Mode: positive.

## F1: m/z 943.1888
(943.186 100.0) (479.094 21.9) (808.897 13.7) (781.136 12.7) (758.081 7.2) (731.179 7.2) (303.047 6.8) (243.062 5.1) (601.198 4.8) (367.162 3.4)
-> Not annotated. tR 213 s.

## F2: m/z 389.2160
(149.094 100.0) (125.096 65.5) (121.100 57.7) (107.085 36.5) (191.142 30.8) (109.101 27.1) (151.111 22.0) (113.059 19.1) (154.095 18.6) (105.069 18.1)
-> C19H33O8+; most likely C19H32O8 as [M+H]+. No structure assigned. Estimated probability 0.92. tR 214 s.
Fragment ions: 105.069: C8H9+ | 107.085: C8H11+ | 109.101: C8H13+ | 113.059: C6H9O2+ | 121.100: C9H13+ | 125.096: C8H13O+ | 149.094: C10H13O+ | 151.111: C10H15O+ | 191.142: C13H19O+

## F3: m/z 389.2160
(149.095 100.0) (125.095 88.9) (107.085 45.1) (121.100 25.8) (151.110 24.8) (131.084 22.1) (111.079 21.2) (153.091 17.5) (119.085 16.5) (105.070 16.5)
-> C19H33O8+; most likely C19H32O8 as [M+H]+. No structure assigned. Estimated probability 0.88. tR 214 s.
Fragment ions: 105.070: C8H9+ | 107.085: C8H11+ | 119.085: C9H11+ | 121.100: C9H13+ | 125.095: C8H13O+ | 131.084: C10H11+ | 149.095: C10H13O+ | 153.091: C9H13O2+

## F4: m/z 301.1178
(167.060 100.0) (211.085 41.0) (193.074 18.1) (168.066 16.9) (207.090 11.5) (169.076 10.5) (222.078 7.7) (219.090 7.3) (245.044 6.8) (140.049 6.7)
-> C16H17N2O4+; most likely C16H16N2O4 as [M+H]+. No structure assigned. Class: Harmala alkaloids. Estimated probability 0.96. tR 220 s.
Ranked candidates for C16H16N2O4 [M+H]+: 0.51 3,4,5-trihydroxy-1-(9H-pyrido[3,4-b]indol-1-yl)pentan-1-one, O=C(CC(O)C(O)CO)c1nccc2c1[nH]c1ccccc12 | 0.49 other
Fragment ions: 140.049: C10H6N+ | 167.060: C11H7N2+ | 168.066: C8H10NO3+ | 169.076: C11H9N2+ | 193.074: C13H9N2+ | 207.090: C14H11N2+ loss of C2H6O4 | 211.085: C13H11N2O+ loss of C3H6O3 | 219.090: C15H11N2+ loss of CH6O4

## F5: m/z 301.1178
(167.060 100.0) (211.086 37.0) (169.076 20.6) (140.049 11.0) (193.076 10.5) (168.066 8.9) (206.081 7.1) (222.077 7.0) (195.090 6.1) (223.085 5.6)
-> C16H17N2O4+; most likely C16H16N2O4 as [M+H]+. No structure assigned. Class: Harmala alkaloids. Estimated probability 0.97. tR 222 s.
Ranked candidates for C16H16N2O4 [M+H]+: 0.51 3,4,5-trihydroxy-1-(9H-pyrido[3,4-b]indol-1-yl)pentan-1-one, O=C(CC(O)C(O)CO)c1nccc2c1[nH]c1ccccc12 | 0.49 other
Fragment ions: 140.049: C10H6N+ | 167.060: C11H7N2+ | 168.066: C8H10NO3+ | 169.076: C11H9N2+ | 193.076: C13H9N2+ | 195.090: C13H11N2+ | 206.081: C11H12NO3+ loss of C5H5NO | 211.086: C13H11N2O+ loss of C3H6O3 | 222.077: C11H12NO4+ loss of C5H5N | 223.085: C14H11N2O+ loss of C2H6O3

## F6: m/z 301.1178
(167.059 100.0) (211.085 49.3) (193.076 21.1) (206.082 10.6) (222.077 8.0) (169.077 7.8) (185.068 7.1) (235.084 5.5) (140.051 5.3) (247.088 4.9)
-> C16H17N2O4+; most likely C16H16N2O4 as [M+H]+. No structure assigned. Class: Harmala alkaloids. Estimated probability 0.97. tR 223 s.
Ranked candidates for C16H16N2O4 [M+H]+: 0.51 3,4,5-trihydroxy-1-(9H-pyrido[3,4-b]indol-1-yl)pentan-1-one, O=C(CC(O)C(O)CO)c1nccc2c1[nH]c1ccccc12 | 0.49 other
Fragment ions: 167.059: C11H7N2+ | 169.077: C11H9N2+ | 193.076: C13H9N2+ | 206.082: C11H12NO3+ loss of C5H5NO | 211.085: C13H11N2O+ loss of C3H6O3 | 222.077: C11H12NO4+ loss of C5H5N | 235.084: C15H11N2O+ loss of CH6O3 | 247.088: C16H11N2O+ loss of 3 H2O

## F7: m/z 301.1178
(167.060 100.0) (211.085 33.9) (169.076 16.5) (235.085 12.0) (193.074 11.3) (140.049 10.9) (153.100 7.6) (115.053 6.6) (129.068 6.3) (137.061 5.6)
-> C16H17N2O4+; most likely C16H16N2O4 as [M+H]+. No structure assigned. Class: Harmala alkaloids. Estimated probability 0.97. tR 224 s.
Ranked candidates for C16H16N2O4 [M+H]+: 0.51 3,4,5-trihydroxy-1-(9H-pyrido[3,4-b]indol-1-yl)pentan-1-one, O=C(CC(O)C(O)CO)c1nccc2c1[nH]c1ccccc12 | 0.49 other
Fragment ions: 115.053: C9H7+ | 129.068: C10H9+ | 140.049: C10H6N+ | 153.100: C8H13N2O+ | 167.060: C11H7N2+ | 169.076: C11H9N2+ | 193.074: C13H9N2+ | 211.085: C13H11N2O+ loss of C3H6O3 | 235.085: C15H11N2O+ loss of CH6O3

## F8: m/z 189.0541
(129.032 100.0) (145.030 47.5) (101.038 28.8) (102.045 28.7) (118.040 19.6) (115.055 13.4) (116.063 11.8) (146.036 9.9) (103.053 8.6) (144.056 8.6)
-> Ion formula C11H9O3+; adduct and structure open. Estimated probability 1.00. tR 226 s.
Fragment ions: 101.038: C8H5+ loss of C3H4O3 | 103.053: C8H7+ loss of C3H2O3 | 129.032: C9H5O+ loss of C2H4O2

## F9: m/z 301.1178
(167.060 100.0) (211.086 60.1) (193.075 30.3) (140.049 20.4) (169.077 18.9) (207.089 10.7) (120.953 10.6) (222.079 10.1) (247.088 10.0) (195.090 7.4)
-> C16H17N2O4+; most likely C16H16N2O4 as [M+H]+. No structure assigned. Class: Harmala alkaloids. Estimated probability 0.96. tR 226 s.
Ranked candidates for C16H16N2O4 [M+H]+: 0.51 3,4,5-trihydroxy-1-(9H-pyrido[3,4-b]indol-1-yl)pentan-1-one, O=C(CC(O)C(O)CO)c1nccc2c1[nH]c1ccccc12 | 0.49 other
Fragment ions: 140.049: C10H6N+ | 167.060: C11H7N2+ | 169.077: C11H9N2+ | 193.075: C13H9N2+ | 195.090: C13H11N2+ | 211.086: C13H11N2O+ loss of C3H6O3 | 247.088: C16H11N2O+ loss of 3 H2O

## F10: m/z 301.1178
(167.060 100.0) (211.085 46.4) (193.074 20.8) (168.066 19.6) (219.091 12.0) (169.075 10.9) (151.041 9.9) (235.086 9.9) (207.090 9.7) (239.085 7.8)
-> C16H17N2O4+; most likely C16H16N2O4 as [M+H]+. No structure assigned. Class: Harmala alkaloids. Estimated probability 0.95. tR 228 s.
Ranked candidates for C16H16N2O4 [M+H]+: 0.51 3,4,5-trihydroxy-1-(9H-pyrido[3,4-b]indol-1-yl)pentan-1-one, O=C(CC(O)C(O)CO)c1nccc2c1[nH]c1ccccc12 | 0.49 other
Fragment ions: 167.060: C11H7N2+ | 168.066: C8H10NO3+ | 169.075: C11H9N2+ | 193.074: C13H9N2+ | 207.090: C14H11N2+ loss of C2H6O4 | 211.085: C13H11N2O+ loss of C3H6O3 | 219.091: C15H11N2+ loss of CH6O4 | 235.086: C15H11N2O+ loss of CH6O3

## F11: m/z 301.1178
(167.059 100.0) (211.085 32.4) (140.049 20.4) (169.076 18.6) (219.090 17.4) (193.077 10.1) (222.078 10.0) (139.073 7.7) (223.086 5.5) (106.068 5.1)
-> C16H17N2O4+; most likely C16H16N2O4 as [M+H]+. No structure assigned. Class: Harmala alkaloids. Estimated probability 0.96. tR 228 s.
Ranked candidates for C16H16N2O4 [M+H]+: 0.51 3,4,5-trihydroxy-1-(9H-pyrido[3,4-b]indol-1-yl)pentan-1-one, O=C(CC(O)C(O)CO)c1nccc2c1[nH]c1ccccc12 | 0.49 other
Fragment ions: 140.049: C10H6N+ | 167.059: C11H7N2+ | 169.076: C11H9N2+ | 193.077: C13H9N2+ | 211.085: C13H11N2O+ loss of C3H6O3 | 219.090: C15H11N2+ loss of CH6O4 | 223.086: C14H11N2O+ loss of C2H6O3

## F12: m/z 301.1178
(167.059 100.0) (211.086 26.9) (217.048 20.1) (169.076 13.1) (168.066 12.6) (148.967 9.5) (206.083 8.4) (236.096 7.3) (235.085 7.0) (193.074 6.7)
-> C16H17N2O4+; most likely C16H16N2O4 as [M+H]+. No structure assigned. Class: Harmala alkaloids. Estimated probability 0.93. tR 230 s.
Ranked candidates for C16H16N2O4 [M+H]+: 0.51 3,4,5-trihydroxy-1-(9H-pyrido[3,4-b]indol-1-yl)pentan-1-one, O=C(CC(O)C(O)CO)c1nccc2c1[nH]c1ccccc12 | 0.49 other
Fragment ions: 167.059: C11H7N2+ | 168.066: C8H10NO3+ | 169.076: C11H9N2+ | 193.074: C13H9N2+ | 211.086: C13H11N2O+ loss of C3H6O3 | 217.048: C12H9O4+ loss of C4H8N2 | 235.085: C15H11N2O+ loss of CH6O3

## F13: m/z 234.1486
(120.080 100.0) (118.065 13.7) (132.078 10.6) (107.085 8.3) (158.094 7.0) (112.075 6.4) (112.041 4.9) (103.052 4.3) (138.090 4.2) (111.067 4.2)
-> Ion formula C14H20NO2+; adduct and structure open. Estimated probability 0.99. tR 244 s.
Fragment ions: 107.085: C8H11+ | 112.075: C6H10NO+ | 118.065: C8H8N+ | 120.080: C8H10N+ | 138.090: C8H12NO+ loss of C6H8O

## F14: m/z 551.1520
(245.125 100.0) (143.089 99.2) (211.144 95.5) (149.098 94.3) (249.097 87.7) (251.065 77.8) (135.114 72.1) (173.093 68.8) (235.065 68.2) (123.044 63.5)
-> Unknown. tR 333 s.

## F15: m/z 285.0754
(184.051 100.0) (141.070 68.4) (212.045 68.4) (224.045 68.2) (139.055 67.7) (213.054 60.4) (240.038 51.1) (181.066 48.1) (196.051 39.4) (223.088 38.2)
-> C16H13O5+; most likely C16H12O5 as [M+H]+. No structure assigned. Estimated probability 0.91. tR 343 s.
Fragment ions: 139.055: C11H7+ | 141.070: C11H9+ | 181.066: C13H9O+ | 213.054: C13H9O3+ loss of C3H4O2

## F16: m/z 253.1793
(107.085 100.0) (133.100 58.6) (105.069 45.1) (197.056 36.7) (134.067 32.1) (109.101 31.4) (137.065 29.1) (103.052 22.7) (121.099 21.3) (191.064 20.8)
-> Ion formula C15H25O3+; adduct and structure open. Estimated probability 0.92. tR 369 s.
Fragment ions: 105.069: C8H9+ | 107.085: C8H11+ | 109.101: C8H13+ | 121.099: C9H13+ | 133.100: C10H13+

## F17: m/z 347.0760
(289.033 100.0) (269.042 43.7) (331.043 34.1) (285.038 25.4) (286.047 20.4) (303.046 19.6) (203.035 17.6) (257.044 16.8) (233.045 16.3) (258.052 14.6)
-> Tentative: Axillarin (C17H14O8, [M+H]+), COc1c(O)cc2oc(-c3ccc(O)c(O)c3)c(OC)c(=O)c2c1O, or a close isomer. Compound class: Phenylpropanoids and polyketides / Flavonoids. tR 377 s.
Fragment ions: 203.035: C11H7O4+ | 233.045: C12H9O5+ | 257.044: C14H9O5+ loss of C3H6O3 | 269.042: C15H9O5+ loss of C2H6O3 | 285.038: C15H9O6+ loss of C2H6O2 | 289.033: C14H9O7+ loss of C3H6O | 331.043: C16H11O8+ loss of CH4

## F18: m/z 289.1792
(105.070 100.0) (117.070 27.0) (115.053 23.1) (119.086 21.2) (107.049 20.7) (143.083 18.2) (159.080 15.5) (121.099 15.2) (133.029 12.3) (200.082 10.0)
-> Ion formula C18H25O3+; adduct and structure open. Estimated probability 0.97. tR 384 s.
Fragment ions: 105.070: C8H9+ | 107.049: C7H7O+ | 115.053: C9H7+ | 117.070: C9H9+ | 119.086: C9H11+ | 121.099: C9H13+ | 133.029: C8H5O2+ | 159.080: C11H11O+

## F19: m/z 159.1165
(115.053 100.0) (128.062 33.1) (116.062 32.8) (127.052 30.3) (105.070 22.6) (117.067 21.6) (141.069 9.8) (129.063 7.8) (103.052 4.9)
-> Ion formula C12H15+; adduct and structure open. Estimated probability 1.00. tR 443 s.
Fragment ions: 105.070: C8H9+ loss of C4H6 | 115.053: C9H7+ loss of C3H8

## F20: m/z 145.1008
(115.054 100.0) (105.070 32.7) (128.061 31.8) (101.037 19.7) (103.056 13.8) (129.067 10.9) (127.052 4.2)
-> Ion formula C11H13+; adduct and structure open. Estimated probability 1.00. tR 451 s.
Fragment ions: 101.037: C8H5+ loss of C3H8 | 105.070: C8H9+ loss of C3H4 | 115.054: C9H7+ loss of C2H6

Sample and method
Organism or sample type: Oldenlandia diffusa
Acquired on: 6545 Q-TOF LC/MS
Preparation in this study: 50% ethanol extract; LC-Q-TOF (Agilent 6545), positive ion mode, data-dependent acquisition.
Material: herbal medicine (traditional Chinese medicine) extract
Extract: 50% ethanol
Project: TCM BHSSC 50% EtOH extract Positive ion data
Tags: TCM, 50% EtOH extract
MassIVE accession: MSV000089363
